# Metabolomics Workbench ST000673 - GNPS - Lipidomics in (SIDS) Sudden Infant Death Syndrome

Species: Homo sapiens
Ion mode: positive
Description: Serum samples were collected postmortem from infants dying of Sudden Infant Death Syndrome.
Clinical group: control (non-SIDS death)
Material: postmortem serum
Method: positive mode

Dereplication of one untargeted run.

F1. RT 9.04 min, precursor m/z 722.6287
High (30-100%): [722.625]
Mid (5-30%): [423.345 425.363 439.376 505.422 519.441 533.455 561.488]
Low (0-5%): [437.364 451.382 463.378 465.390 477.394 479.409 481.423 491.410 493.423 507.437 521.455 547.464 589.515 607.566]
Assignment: [M+NH4]+ of TG 41:2, C44H80O6 (rule-based lipid annotation). Only the total of carbons and double bonds is known.
Fragment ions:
  423.345: C26H47O4+
  425.363: C26H49O4+
  437.364: C27H49O4+
  439.376: C27H51O4+
  463.378: C29H51O4+
  477.394: C30H53O4+
  479.409: C30H55O4+
  481.423: C30H57O4+
  491.410: C31H55O4+
  493.423: C31H57O4+
  505.422: C32H57O4+
  507.437: C32H59O4+
  519.441: C33H59O4+
  521.455: C33H61O4+
  533.455: C34H61O4+ (loss of C10H23NO2)
  561.488: C36H65O4+ (loss of C8H19NO2)
  589.515: C38H69O4+ (loss of C6H15NO2)
  607.566: C39H75O4+ (loss of C5H9NO2)
  722.625: precursor

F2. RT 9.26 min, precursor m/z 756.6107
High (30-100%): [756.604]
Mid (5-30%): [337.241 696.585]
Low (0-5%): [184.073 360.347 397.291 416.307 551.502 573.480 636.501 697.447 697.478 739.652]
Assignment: Unknown.

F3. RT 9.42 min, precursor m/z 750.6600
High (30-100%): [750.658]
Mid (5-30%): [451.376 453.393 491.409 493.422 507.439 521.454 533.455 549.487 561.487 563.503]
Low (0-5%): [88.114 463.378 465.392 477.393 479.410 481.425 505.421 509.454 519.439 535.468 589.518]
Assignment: Ion formula C46H88NO6+; adduct and structure open. Class: Glycerolipids. Estimated probability 0.95.
Fragment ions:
  451.376: C28H51O4+
  453.393: C28H53O4+
  463.378: C29H51O4+
  465.392: C29H53O4+
  477.393: C30H53O4+
  479.410: C30H55O4+
  481.425: C30H57O4+
  491.409: C31H55O4+
  493.422: C31H57O4+
  507.439: C32H59O4+
  509.454: C32H61O4+
  519.439: C33H59O4+
  521.454: C33H61O4+
  533.455: C34H61O4+
  535.468: C34H63O4+
  549.487: C35H65O4+
  561.487: C36H65O4+ (loss of C10H23NO2)
  563.503: C36H67O4+ (loss of C10H21NO2)
  589.518: C38H69O4+ (loss of C8H19NO2)
  750.658: precursor
